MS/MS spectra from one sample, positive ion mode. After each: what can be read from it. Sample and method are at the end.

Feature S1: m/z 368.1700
strong (>30%): 98.0603 [C5H8NO+] 126.0549 [C6H8NO2+]
medium (5-30%): 55.0549 [C4H7+] 70.0656 [C4H8N+] 81.0339 [C5H5O+] 95.0498 [C6H7O+] 113.0596 [C6H9O2+] 144.0652 [C6H10NO3+] 219.1681 219.1937
-> Composition C18H26NO7+; not identified further. (p = 0.99). Retention time: 2.5 min.

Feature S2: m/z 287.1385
strong (>30%): 162.0547 [C9H8NO2+]
medium (5-30%): 124.0757 [C7H10NO+] 125.0835 126.0914 [C7H12NO+]
weak (<5%): 120.0443 245.1279 287.1387 [C16H19N2O3+ (precursor)]
-> Composition C16H19N2O3+; not identified further. (p = 0.99). Retention time: 2.8 min.

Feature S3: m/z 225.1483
strong (>30%): 83.0496 [C5H7O+] 123.0805 [C8H11O+]
medium (5-30%): 55.0549 [C4H7+] 105.0701 [C8H9+] 109.0650 [C7H9O+] 133.1011 [C10H13+] 147.1167 [C11H15+] 161.1323 [C12H17+] 189.1271 [C13H17O+] 207.1376 [C13H19O2+]
-> Composition C13H21O3+; not identified further. (p = 1.00). Retention time: 2.7 min.

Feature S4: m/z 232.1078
strong (>30%): 120.0444 [C7H6NO+] 232.1077 [C12H14N3O2+ (precursor)]
medium (5-30%): 113.0709 [C5H9N2O+] 134.0599 [C8H8NO+] 144.0806 [C10H10N+] 172.0754 [C11H10NO+]
weak (<5%): 99.0554 [C4H7N2O+] 130.0652 [C9H8N+] 174.1280 190.0868 [C11H12NO2+]
-> Composition C12H14N3O2+; not identified further. (p = 0.98). Retention time: 2.8 min.

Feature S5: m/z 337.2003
strong (>30%): 81.0703 [C6H9+] 109.1015 [C8H13+] 153.0908 [C9H13O2+] 233.1535 [C15H21O2+] 283.1691 [C19H23O2+] 301.1786 319.1906 [C19H27O4+] 337.2031 [C19H29O5+ (precursor)]
medium (5-30%): 93.0701 [C7H9+] 131.0856 [C10H11+]
-> Composition C19H29O5+; not identified further. (p = 0.98). Retention time: 2.7 min.

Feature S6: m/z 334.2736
strong (>30%): 71.0861 [C5H11+] 91.0546 [C7H7+] 99.0807 [C6H11O+] 181.1591 [C12H21O+] 199.1686 [C12H23O2+] 334.2738 [C21H36NO2+ (precursor)]
medium (5-30%): 85.0650 [C5H9O+] 97.0648 [C6H9O+] 197.1524 226.2156
-> Composition C21H36NO2+; not identified further. (p = 0.99). Retention time: 2.9 min.

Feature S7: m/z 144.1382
strong (>30%): 60.0450 [C2H6NO+] 144.1382 [C8H18NO+ (precursor)]
medium (5-30%): 57.0705 [C4H9+] 88.0761 [C4H10NO+] 116.0495
weak (<5%): 70.0655 85.1014 102.1276 113.0289 116.9721
-> Likely formula C8H17NO ([M+H]+, ion C8H18NO+). Class: Carboxylic acids and derivatives. (p = 0.96). Retention time: 2.8 min.

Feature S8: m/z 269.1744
strong (>30%): 215.1428 [C15H19O+] 233.1531 [C15H21O2+] 251.1641 [C15H23O3+]
medium (5-30%): 145.0648 [C10H9O+] 145.1010 [C11H13+] 157.1008 [C12H13+] 159.1169 [C12H15+] 173.1320 [C13H17+] 187.1468 203.1429 [C14H19O+]
-> Likely formula C15H24O4 ([M+H]+, ion C15H25O4+). (p = 0.78). Retention time: 2.5 min.

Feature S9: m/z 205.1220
strong (>30%): 83.0495 [C5H7O+] 107.0494 [C7H7O+] 145.1010 [C11H13+] 159.1165 [C12H15+] 187.1117 [C13H15O+] 205.1221 [C13H17O2+ (precursor)]
medium (5-30%): 117.0696 [C9H9+] 123.0807 [C8H11O+] 131.0857 [C10H11+] 177.1277 [C12H17O+]
-> Composition C13H17O2+; not identified further. (p = 0.99). Retention time: 2.6 min.

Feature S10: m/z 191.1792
strong (>30%): 69.0704 [C5H9+] 93.0702 [C7H9+] 95.0858 [C7H11+] 107.0856 [C8H11+] 109.1013 [C8H13+] 121.1011 [C9H13+] 135.1167 [C10H15+] 163.0749 191.1790 [C14H23+ (precursor)]
medium (5-30%): 83.0858 [C6H11+]
-> Composition C14H23+; not identified further. (p = 1.00). Retention time: 2.6 min.

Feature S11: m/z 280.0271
strong (>30%): 194.0445 [C9H8NO4+] 210.0217 [C9H8NO3S+] 238.0165 [C10H8NO4S+] 280.0270 [C12H10NO5S+ (precursor)]
weak (<5%): 220.8559
-> Ion C12H10NO5S+; neutral C12H9NO5S, RDBE 9; structure open. Retention time: 2.5 min.

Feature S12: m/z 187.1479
strong (>30%): 131.0854 [C10H11+] 145.1010 [C11H13+] 159.1167 [C12H15+] 187.1479 [C14H19+ (precursor)]
medium (5-30%): 81.0704 [C6H9+] 93.0702 [C7H9+] 105.0701 [C8H9+] 107.0856 [C8H11+] 117.0700 [C9H9+] 119.0856 [C9H11+]
-> Composition C14H19+; not identified further. (p = 1.00). Retention time: 2.9 min.

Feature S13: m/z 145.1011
strong (>30%): 117.0700 [C9H9+] 145.1011 [C11H13+ (precursor)]
medium (5-30%): 91.0547 [C7H7+] 105.0701 [C8H9+] 121.9663 122.0192 130.0778 [C10H10+•] 143.0852
weak (<5%): 62.9297 115.0544 [C9H7+]
-> Composition C11H13+; not identified further. (p = 1.00). Retention time: 2.9 min.

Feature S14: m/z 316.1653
strong (>30%): 86.0969 [C5H12N+] 130.0649 [C9H8N+] 155.1177 [C8H15N2O+] 157.0758 [C10H9N2+] 158.0606 [C10H8NO+] 171.1128 [C8H15N2O2+] 175.0864 [C10H11N2O+] 243.1483 270.1593 298.1546 [C17H20N3O2+]
-> Level 2: C17H21N3O3 | [M+H]+ | CC(C)CC1NC(=O)C2CC3(O)c4ccccc4NC3N2C1=O Stereochemistry is not determined. Retention time: 2.7 min.

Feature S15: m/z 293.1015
strong (>30%): 57.0341 [C3H5O+] 201.0545 [C12H9O3+] 219.0648 [C12H11O4+]
medium (5-30%): 177.0542 [C10H9O3+] 195.0652 [C10H11O4+] 203.0337 [C11H7O4+] 221.0435 237.0757 [C12H13O5+] 275.0905
weak (<5%): 233.0811 [C13H13O4+]
-> Likely formula C15H16O6 ([M+H]+, ion C15H17O6+). (p = 0.92). Retention time: 2.8 min.

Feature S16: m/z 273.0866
strong (>30%): 213.0657 [C12H9N2O2+] 245.0919 [C13H13N2O3+]
medium (5-30%): 185.0710 [C11H9N2O+] 273.0867 [C14H13N2O4+ (precursor)]
-> Likely formula C14H12N2O4 ([M+H]+, ion C14H13N2O4+). (p = 0.78). Retention time: 2.5 min.
Ranked candidates for C14H12N2O4 [M+H]+: COC(=O)C1Cc2c[nH]c3cccc(c23)C(=O)C(=O)N1 (0.12); none of these (0.88)

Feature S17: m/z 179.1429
strong (>30%): 95.0859 [C7H11+] 105.0701 [C8H9+] 119.0856 [C9H11+] 161.1323 [C12H17+] 179.1427 [C12H19O+ (precursor)]
medium (5-30%): 57.0341 [C3H5O+] 81.0703 [C6H9+] 107.0856 [C8H11+] 121.1010 [C9H13+] 133.1013 [C10H13+]
-> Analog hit: 12-Hydroxy lauric acid | O=C(O)CCCCCCCCCCCO | [M+H-2H2O]+ | delta -2.0157 | -H2. Ion formula C12H19O+. The link is tentative. Retention time: 2.7 min.

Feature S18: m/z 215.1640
strong (>30%): 81.0703 [C6H9+] 123.1170 [C9H15+] 147.1167 [C11H15+] 165.1275 [C11H17O+]
medium (5-30%): 69.0704 [C5H9+] 83.0861 [C6H11+] 105.0701 [C8H9+] 107.0856 [C8H11+] 119.0856 [C9H11+] 121.1012 [C9H13+]
-> Composition C12H23O3+; not identified further. (p = 1.00). Retention time: 2.6 min.

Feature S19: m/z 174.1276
strong (>30%): 174.1274 [C12H16N+ (precursor)]
medium (5-30%): 105.0701 [C8H9+] 117.0701 [C9H9+] 118.0657 [C8H8N+] 132.0804 [C9H10N+] 159.1037 [C11H13N+•]
weak (<5%): 55.0547 [C4H7+] 129.0693 [C10H9+] 142.0774 [C11H10+•] 145.0884 [C10H11N+•]
-> Composition C12H16N+; not identified further. (p = 1.00). Retention time: 2.5 min.
Ranked candidates for C12H17NO [M+H-H2O]+: 2-(2-methylprop-2-enylamino)-1-phenylethanol, C=C(C)CNCC(O)c1ccccc1 (0.23); none of these (0.77)

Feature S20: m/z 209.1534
strong (>30%): 57.0705 [C4H9+] 93.0703 [C7H9+] 107.0857 [C8H11+] 109.0651 [C7H9O+] 149.1325 [C11H17+] 191.1427 [C13H19O+] 209.1534 [C13H21O2+ (precursor)]
medium (5-30%): 85.0651 [C5H9O+] 135.0801 [C9H11O+] 173.1325 [C13H17+]
-> Composition C13H21O2+; not identified further. (p = 1.00). Retention time: 2.5 min.

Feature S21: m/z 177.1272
strong (>30%): 121.1013 [C9H13+] 159.1165 [C12H15+] 177.1272 [C12H17O+ (precursor)]
medium (5-30%): 59.0498 [C3H7O+] 93.0703 [C7H9+] 107.0857 [C8H11+] 119.0854 [C9H11+] 121.0653 [C8H9O+] 131.0854 [C10H11+] 135.1168 [C10H15+]
-> Composition C12H17O+; not identified further. (p = 1.00). Retention time: 2.5 min.

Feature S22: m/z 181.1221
strong (>30%): 93.0701 [C7H9+] 97.0651 [C6H9O+] 107.0857 [C8H11+] 121.1012 [C9H13+] 124.0519 [C7H8O2+•] 135.1168 [C10H15+] 139.0751 [C8H11O2+] 145.1011 [C11H13+] 163.1114 [C11H15O+] 181.1205 [C11H17O2+ (precursor)]
-> Composition C11H17O2+; not identified further. (p = 1.00). Retention time: 2.6 min.

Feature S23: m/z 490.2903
strong (>30%): 124.0757 [C7H10NO+] 142.0861 [C7H12NO2+] 160.0966 [C7H14NO3+] 170.0810 [C8H12NO3+]
medium (5-30%): 120.0808 [C8H10N+] 220.1731 241.1546 [C12H21N2O3+] 259.1641 373.2121 [C21H29N2O4+] 391.2221 [C21H31N2O5+]
-> Likely formula C26H39N3O6 ([M+H]+, ion C26H40N3O6+). Class: Peptidomimetics. (p = 0.99). Retention time: 2.8 min.
Ranked candidates for C26H39N3O6 [M+H]+: CC(C)CC(=O)NC(Cc1ccccc1)C(=O)OC(CC(=O)O)C1CCCN1C(=O)C(N)C(C)C (0.31); CCC(C)C(=O)NC(Cc1ccccc1)C(=O)OC(CC(=O)O)C1CCCN1C(=O)C(N)C(C)C (in silico) (0.09); none of these (0.60)

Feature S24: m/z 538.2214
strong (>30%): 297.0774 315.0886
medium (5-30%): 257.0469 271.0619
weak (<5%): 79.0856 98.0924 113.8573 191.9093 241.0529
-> Not annotated. Retention time: 2.7 min.

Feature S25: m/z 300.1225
strong (>30%): 105.0337 [C7H5O+] 130.0651 [C9H8N+] 240.1015 [C15H14NO2+]
medium (5-30%): 226.0622 241.0855 [C15H13O3+]
weak (<5%): 95.0496 132.0807 170.0603 282.1131
-> Likely formula C17H17NO4 ([M+H]+, ion C17H18NO4+). (p = 0.85). Retention time: 2.8 min.

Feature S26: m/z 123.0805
strong (>30%): 67.0548 [C5H7+] 81.0703 [C6H9+] 95.0494 [C6H7O+] 95.0858 [C7H11+] 123.0805 [C8H11O+ (precursor)]
medium (5-30%): 55.0548 [C4H7+] 79.0547 [C6H7+] 81.0339 [C5H5O+] 93.0703 [C7H9+]
weak (<5%): 117.9662
-> Composition C8H11O+; not identified further. (p = 1.00). Retention time: 2.6 min.

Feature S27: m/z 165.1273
strong (>30%): 81.0703 [C6H9+] 105.0700 [C8H9+] 109.0649 [C7H9O+] 119.0856 [C9H11+] 147.1166 [C11H15+] 165.1271 [C11H17O+ (precursor)]
medium (5-30%): 91.0545 [C7H7+] 93.0702 [C7H9+] 107.0858 [C8H11+] 121.1013 [C9H13+]
-> Composition C11H17O+; not identified further. Class: Organooxygen compounds. (p = 1.00). Retention time: 2.7 min.

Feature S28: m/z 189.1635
strong (>30%): 95.0858 [C7H11+] 119.0856 [C9H11+] 133.1010 [C10H13+] 189.1634 [C14H21+ (precursor)]
medium (5-30%): 81.0703 [C6H9+] 105.0701 [C8H9+] 107.0857 [C8H11+] 109.1013 [C8H13+] 147.1166 [C11H15+] 161.1322 [C12H17+]
-> Composition C14H21+; not identified further. (p = 1.00). Retention time: 2.8 min.

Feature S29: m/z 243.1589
strong (>30%): 57.0342 [C3H5O+] 83.0496 [C5H7O+] 105.0702 [C8H9+] 123.0805 [C8H11O+] 133.1012 [C10H13+] 147.1168 [C11H15+] 151.1117 [C10H15O+] 161.1321 [C12H17+] 189.1273 [C13H17O+] 207.1377 [C13H19O2+]
-> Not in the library, but it fragments like 2-[(2R,5S)-5-[(2S)-2-hydroxybutyl]oxolan-2-yl]propanoic acid (CCC(O)CC1CCC(C(C)C(=O)O)O1) offset by +26.0157 = +C2H2. Formula C13H22O4, [M+H]+. The link is tentative. Retention time: 2.7 min.

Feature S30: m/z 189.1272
strong (>30%): 189.1272 [C13H17O+ (precursor)]
medium (5-30%): 105.0702 [C8H9+] 119.0856 [C9H11+] 133.1012 [C10H13+] 143.0854 [C11H11+] 145.1010 [C11H13+] 147.0803 [C10H11O+] 147.1166 [C11H15+] 161.1326 [C12H17+] 171.1167 [C13H15+]
-> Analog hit: Dihydrojasmonic Acid | CCCCCC1C(=O)CCC1CC(=O)O | [M+H-2H2O]+ | delta +12.0000 | +C. Ion formula C13H17O+. The formula is firmer than the structure. Co-elutes with S29, which gives this ion as a fragment: possibly formed in the source. Retention time: 2.7 min.

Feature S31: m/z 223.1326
strong (>30%): 81.0704 [C6H9+] 83.0496 [C5H7O+] 101.0235 [C4H5O3+] 107.0494 [C7H7O+] 123.0806 [C8H11O+] 123.1169 [C9H15+] 149.0960 [C10H13O+] 163.1116 [C11H15O+] 177.1271 [C12H17O+] 195.1496
-> Composition C13H19O3+; not identified further. (p = 0.99). Retention time: 2.6 min.

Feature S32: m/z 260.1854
strong (>30%): 83.0496 [C5H7O+] 123.0806 [C8H11O+] 207.1377 [C13H19O2+] 225.1481 [C13H21O3+]
medium (5-30%): 105.0702 [C8H9+] 133.1011 [C10H13+] 151.0753 161.1321 [C12H17+] 165.1275 [C11H17O+] 189.1273 [C13H17O+]
-> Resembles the [M+NH4]+ spectrum of FA 13:1;O3 (m/z 278.1962); the precursor differs by -H2O. Ion formula C13H26NO4+. The formula is firmer than the structure. Retention time: 2.7 min.

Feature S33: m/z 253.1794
strong (>30%): 57.0704 [C4H9+] 95.0860 [C7H11+] 105.0702 [C8H9+] 107.0856 [C8H11+] 119.0860 [C9H11+] 133.1008 [C10H13+] 141.0549 [C7H9O3+] 145.1011 147.1170 [C11H15+] 197.1172 [C11H17O3+]
-> Composition C15H25O3+; not identified further. (p = 0.99). Retention time: 2.8 min.

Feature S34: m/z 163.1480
strong (>30%): 81.0704 [C6H9+] 93.0702 [C7H9+] 95.0859 [C7H11+] 107.0857 [C8H11+] 163.1479 [C12H19+ (precursor)]
medium (5-30%): 69.0705 [C5H9+] 79.0547 [C6H7+] 83.0860 [C6H11+] 121.1013 [C9H13+] 135.1168 [C10H15+]
-> Composition C12H19+; not identified further. (p = 1.00). Retention time: 2.9 min.

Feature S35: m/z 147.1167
strong (>30%): 91.0547 [C7H7+] 105.0701 [C8H9+] 119.0856 [C9H11+] 147.1166 [C11H15+ (precursor)]
medium (5-30%): 55.0548 [C4H7+] 73.0472 117.0698 [C9H9+] 123.9645
weak (<5%): 79.0542 [C6H7+] 145.1005
-> Composition C11H15+; not identified further. (p = 1.00). Retention time: 2.7 min.

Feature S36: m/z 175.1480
strong (>30%): 119.0856 [C9H11+] 133.1012 [C10H13+] 175.1479 [C13H19+ (precursor)]
medium (5-30%): 69.0704 [C5H9+] 81.0703 [C6H9+] 91.0543 [C7H7+] 95.0858 [C7H11+] 105.0702 [C8H9+] 147.0805 147.1168 [C11H15+]
-> Composition C13H19+; not identified further. (p = 1.00). Retention time: 2.9 min.
Ranked candidates for C13H20O [M+H-H2O]+: 2,5,5-trimethyl-1,3,6,7-tetrahydronaphthalen-2-ol, CC1(O)CC=C2C(=CCCC2(C)C)C1 (0.12); CC1=CC2=CC(O)CC(C)(C)C2CC1 (in silico) (0.03); none of these (0.85)

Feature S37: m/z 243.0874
strong (>30%): 243.0872 [C12H11N4O2+ (precursor)]
medium (5-30%): 172.0866 [C10H10N3+] 200.0816 [C11H10N3O+] 216.0764 [C11H10N3O2+]
weak (<5%): 174.1025 190.0973 198.0659 [C11H8N3O+] 218.0923
-> Level 2: lumichrome | C12H10N4O2 | [M+H]+ | Cc1cc2nc3[nH]c(=O)[nH]c(=O)c3nc2cc1C. Class: Pteridines and derivatives. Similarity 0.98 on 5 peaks. Retention time: 2.5 min.

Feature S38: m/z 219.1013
strong (>30%): 131.0854 [C10H11+] 174.0672 [C11H10O2+•] 189.0906 [C12H13O2+] 201.0907 [C13H13O2+] 219.1012 [C13H15O3+ (precursor)]
medium (5-30%): 129.0698 [C10H9+] 141.0696 [C11H9+] 157.0646 [C11H9O+] 159.0802 [C11H11O+] 186.0672 [C12H10O2+•]
-> Composition C13H15O3+; not identified further. (p = 1.00). Retention time: 2.8 min.

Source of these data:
Sample origin: Streptomyces sp.
Mass spectrometer: Q Exactive HF
Title: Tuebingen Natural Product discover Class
